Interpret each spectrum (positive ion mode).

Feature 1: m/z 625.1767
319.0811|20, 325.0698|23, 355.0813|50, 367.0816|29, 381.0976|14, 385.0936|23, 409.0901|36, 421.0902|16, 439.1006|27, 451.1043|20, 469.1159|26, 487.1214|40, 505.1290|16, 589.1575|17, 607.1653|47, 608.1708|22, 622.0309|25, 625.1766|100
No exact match. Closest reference: 5,7-dihydroxy-3-(4-hydroxyphenyl)-6,8-bis[3,4,5-trihydroxy-6-(hydroxymethyl)oxan-2-yl]chromen-4-one, O=c1c(-c2ccc(O)cc2)coc2c(C3OC(CO)C(O)C(O)C3O)c(O)c(C3OC(CO)C(O)C(O)C3O)c(O)c12 ([M+H]+ 595.1657), shifted by +30.0106 (+CH2O). So [M+H]+ of C28H32O16. The scaffold is a hypothesis. Retention time: 1.9 min.
Annotated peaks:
- 325.0698: C18H13O6+
- 355.0813: C19H15O7+
- 367.0816: C20H15O7+
- 381.0976: C21H17O7+
- 385.0936: C20H17O8+
- 451.1043: C17H23O14+ (loss of C11H10O2)
- 469.1159: C17H25O15+ (loss of C11H8O)
- 487.1214: C24H23O11+ (loss of C4H10O5)
- 505.1290: C24H25O12+ (loss of C4H8O4)
- 589.1575: C28H29O14+ (loss of 2 H2O)
- 607.1653: C28H31O15+ (loss of H2O)
- 625.1766: precursor

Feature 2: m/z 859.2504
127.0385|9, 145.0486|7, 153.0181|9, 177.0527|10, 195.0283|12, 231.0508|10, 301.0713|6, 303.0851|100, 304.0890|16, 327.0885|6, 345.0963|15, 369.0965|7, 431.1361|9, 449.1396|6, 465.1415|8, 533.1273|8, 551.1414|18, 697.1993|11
C37H47O23+; most likely C37H46O23 as [M+H]+. No structure assigned. Class: Flavonoids. Confidence 0.92. Retention time: 2.5 min.
Annotated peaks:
- 127.0385: C6H7O3+
- 145.0486: C6H9O4+
- 153.0181: C7H5O4+
- 195.0283: C9H7O5+
- 231.0508: C9H11O7+
- 301.0713: C16H13O6+
- 303.0851: C16H15O6+
- 327.0885: C18H15O6+
- 345.0963: C18H17O7+
- 369.0965: C20H17O7+
- 533.1273: C25H25O13+
- 697.1993: C31H37O18+ (loss of C6H10O5)

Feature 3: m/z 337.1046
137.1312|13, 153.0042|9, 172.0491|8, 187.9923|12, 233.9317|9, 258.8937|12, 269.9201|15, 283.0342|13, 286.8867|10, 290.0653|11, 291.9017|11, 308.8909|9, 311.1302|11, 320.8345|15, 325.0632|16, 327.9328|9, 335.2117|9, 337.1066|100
Unassigned. Retention time: 9.8 min.

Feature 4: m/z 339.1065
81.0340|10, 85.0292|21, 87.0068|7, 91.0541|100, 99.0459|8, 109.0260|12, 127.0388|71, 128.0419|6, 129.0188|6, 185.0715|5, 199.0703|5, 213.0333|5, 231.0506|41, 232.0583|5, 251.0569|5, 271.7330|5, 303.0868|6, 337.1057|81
Composition C16H19O8+; not identified further. Confidence 0.95. Retention time: 2.2 min.
Ranked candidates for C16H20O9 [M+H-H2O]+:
- O=C(O)CC(=O)OCC1OC(OCc2ccccc2)C(O)C(O)C1O: 0.30
- other: 0.70
Annotated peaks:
- 81.0340: C5H5O+
- 85.0292: C4H5O2+
- 87.0068: C3H3O3+
- 91.0541: C7H7+
- 127.0388: C6H7O3+
- 129.0188: C5H5O4+
- 231.0506: C9H11O7+ (loss of C7H8O)
- 251.0569: C12H11O6+ (loss of C4H8O2)
- 303.0868: C16H15O6+ (loss of 2 H2O)

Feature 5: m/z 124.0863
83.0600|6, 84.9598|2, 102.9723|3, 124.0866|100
Composition C6H10N3+; not identified further. Confidence 0.91. Retention time: 10.1 min.
Annotated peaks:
- 83.0600: C4H7N2+ (loss of C2H3N)
- 124.0866: precursor

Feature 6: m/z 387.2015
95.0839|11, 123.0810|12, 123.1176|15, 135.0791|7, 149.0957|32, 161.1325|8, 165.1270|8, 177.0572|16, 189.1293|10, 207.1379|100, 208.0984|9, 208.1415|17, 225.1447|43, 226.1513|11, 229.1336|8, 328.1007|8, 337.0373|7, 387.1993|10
C19H31O8+; most likely C19H30O8 as [M+H]+. No structure assigned. Class: Fatty Acyls. Confidence 0.91. Retention time: 1.8 min.
Ranked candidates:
- Macarangioside D, CC(C=CC1C(CO)=CC(=O)CC1(C)C)OC1OC(CO)C(O)C(O)C1O as [M+H]+: 0.09
- Pisumionoside, CC(=O)C=CC1(O)C(C)(C)CC(OC2OC(CO)C(O)C(O)C2O)CC1(C)O as [M+H-H2O]+: 0.05
- CC1=CC(=O)CC(C)(C)C1=CC(O)C(C)OC1OC(CO)C(O)C(O)C1O as [M+H]+: 0.03
- other: 0.83
Annotated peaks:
- 123.0810: C8H11O+
- 123.1176: C9H15+
- 135.0791: C9H11O+
- 149.0957: C10H13O+
- 161.1325: C12H17+
- 165.1270: C11H17O+
- 207.1379: C13H19O2+ (loss of C6H12O6)
- 387.1993: precursor

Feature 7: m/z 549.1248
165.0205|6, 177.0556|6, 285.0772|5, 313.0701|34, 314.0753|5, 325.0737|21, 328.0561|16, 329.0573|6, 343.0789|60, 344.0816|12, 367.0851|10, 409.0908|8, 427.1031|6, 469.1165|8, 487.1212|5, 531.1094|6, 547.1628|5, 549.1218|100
C25H25O14+; most likely C25H24O14 as [M+H]+. No structure assigned. Confidence 0.94. Retention time: 2.8 min.
Annotated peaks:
- 177.0556: C10H9O3+
- 285.0772: C16H13O5+
- 313.0701: C17H13O6+
- 325.0737: C11H17O11+
- 343.0789: C18H15O7+
- 367.0851: C13H19O12+ (loss of C12H6O2)
- 409.0908: C22H17O8+ (loss of C3H8O6)
- 427.1031: C22H19O9+ (loss of C3H6O5)
- 469.1165: C24H21O10+ (loss of CH4O4)
- 487.1212: C24H23O11+ (loss of CH2O3)
- 531.1094: C25H23O13+ (loss of H2O)
- 549.1218: precursor

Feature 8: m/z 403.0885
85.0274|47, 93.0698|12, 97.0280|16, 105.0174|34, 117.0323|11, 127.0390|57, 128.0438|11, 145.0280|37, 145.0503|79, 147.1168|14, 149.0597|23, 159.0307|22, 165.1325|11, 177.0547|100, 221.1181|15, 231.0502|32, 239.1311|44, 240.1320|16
C16H19O12+; most likely C16H18O12 as [M+H]+. No structure assigned. Confidence 0.90. Retention time: 1.6 min.
Annotated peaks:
- 85.0274: C4H5O2+
- 93.0698: C7H9+
- 97.0280: C5H5O2+
- 105.0174: C3H5O4+
- 117.0323: C8H5O+
- 127.0390: C6H7O3+
- 145.0280: C9H5O2+
- 145.0503: C6H9O4+
- 147.1168: C11H15+
- 149.0597: C9H9O2+
- 177.0547: C10H9O3+
- 231.0502: C9H11O7+ (loss of C7H8O5)

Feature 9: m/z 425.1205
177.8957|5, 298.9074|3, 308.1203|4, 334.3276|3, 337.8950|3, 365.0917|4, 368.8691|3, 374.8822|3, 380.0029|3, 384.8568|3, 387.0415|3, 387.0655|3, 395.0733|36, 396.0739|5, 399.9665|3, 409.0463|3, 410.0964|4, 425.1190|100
Composition C21H22NaO8+; not identified further. Class: Flavonoids. Confidence 0.93. Retention time: 5.3 min.
Annotated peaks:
- 395.0733: C19H16NaO8+ (loss of C2H6)
- 425.1190: precursor

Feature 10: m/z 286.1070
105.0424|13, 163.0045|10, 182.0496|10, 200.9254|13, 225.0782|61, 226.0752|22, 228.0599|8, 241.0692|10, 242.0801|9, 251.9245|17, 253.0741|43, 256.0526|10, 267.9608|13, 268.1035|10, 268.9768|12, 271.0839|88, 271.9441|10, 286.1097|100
C16H16NO4+; most likely C16H15NO4 as [M+H]+. No structure assigned. Confidence 0.92. Retention time: 4.9 min.
Ranked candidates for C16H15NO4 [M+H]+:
- Arborinine, COc1cc2c(c(O)c1OC)c(=O)c1ccccc1n2C: 0.25
- other: 0.75
Annotated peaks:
- 242.0801: C14H12NO3+ (loss of C2H4O)
- 286.1097: precursor

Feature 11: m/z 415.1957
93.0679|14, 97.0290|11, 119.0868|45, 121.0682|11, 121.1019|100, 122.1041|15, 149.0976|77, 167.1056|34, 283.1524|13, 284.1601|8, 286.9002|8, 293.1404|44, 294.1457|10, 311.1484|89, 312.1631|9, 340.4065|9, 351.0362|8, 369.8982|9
Composition C20H31O9+; not identified further. Confidence 0.99. Retention time: 3.1 min.
Annotated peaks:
- 97.0290: C5H5O2+
- 119.0868: C9H11+
- 121.1019: C9H13+
- 167.1056: C10H15O2+
- 283.1524: C15H23O5+ (loss of C5H8O4)
- 293.1404: C16H21O5+ (loss of C4H10O4)
- 311.1484: C16H23O6+ (loss of C4H8O3)

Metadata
Sample origin: Citrus sinensis
MS platform: maXis 4G
Preparation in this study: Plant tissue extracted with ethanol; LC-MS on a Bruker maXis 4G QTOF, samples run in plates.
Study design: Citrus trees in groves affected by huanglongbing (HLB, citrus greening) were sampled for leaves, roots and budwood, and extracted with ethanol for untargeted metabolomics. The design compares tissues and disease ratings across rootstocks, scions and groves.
Genotype: rootstock: Sour Orange
Health: Sick
Material: Leaf
Hlb disease rating: 3
Strain: Parson Brown
Dataset: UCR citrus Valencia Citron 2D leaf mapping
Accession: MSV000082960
